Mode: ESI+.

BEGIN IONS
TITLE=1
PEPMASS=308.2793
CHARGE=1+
81.070 3
83.086 5 C6H11+
85.101 41 C6H13+
89.060 97
90.063 4
90.977 25
98.984 18
100.103 3
107.070 4
116.994 3
133.086 29
151.097 100 C6H15O4+
152.101 4
158.909 3
174.091 3
179.982 3
193.122 6
195.015 3
237.759 3
291.253 31 C16H35O4+ loss of NH3
292.257 4
END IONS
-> Ion C16H38NO4+, likely [M+NH4]+ of C16H34O4; structure open. Class: Organooxygen compounds. Retention time: 610 s.
Structure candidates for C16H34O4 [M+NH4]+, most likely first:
- 2-[2-(2-decoxyethoxy)ethoxy]ethanol, CCCCCCCCCCOCCOCCOCCO (49%)
- 2-[2-[2-(8-methylnonoxy)ethoxy]ethoxy]ethanol, CC(C)CCCCCCCOCCOCCOCCO (14%)
- 2-[2-[2-(3-methylnonoxy)ethoxy]ethoxy]ethanol, CCCCCCC(C)CCOCCOCCOCCO (6%)
- 2-[2-[2-(7-methylnonoxy)ethoxy]ethoxy]ethanol, CCC(C)CCCCCCOCCOCCOCCO (4%)
- something else (27%)

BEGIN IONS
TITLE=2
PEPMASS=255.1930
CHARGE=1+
89.060 4
91.926 3
109.101 11 C8H13+
195.138 6
239.150 4
255.193 100 C13H28NaO3+ (precursor)
END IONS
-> Ion C13H28NaO3+, likely [M+Na]+ of C13H28O3; structure open. Another ion of the same compound would help confirm this. Retention time: 600 s.

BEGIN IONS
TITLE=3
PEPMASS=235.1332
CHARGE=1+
86.924 4
149.060 7 C9H9O2+ loss of C5H10O
161.059 10 C10H9O2+ loss of C4H10O
170.958 7
177.055 26 C10H9O3+ loss of C4H10
177.091 9 C11H13O2+ loss of C3H6O
179.070 70 C10H11O3+ loss of C4H8
179.107 12 C11H15O2+ loss of C3H4O
180.074 9
205.112 5
217.124 10 C14H17O2+ loss of H2O
235.133 100 C14H19O3+ (precursor)
END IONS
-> The ion is C14H19O3+. Retention time: 568 s.

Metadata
Instrument: Q Exactive
Method: positive mode
Run type: blank
Study: Marine DOM Hawaii K-Bay Survey
MassIVE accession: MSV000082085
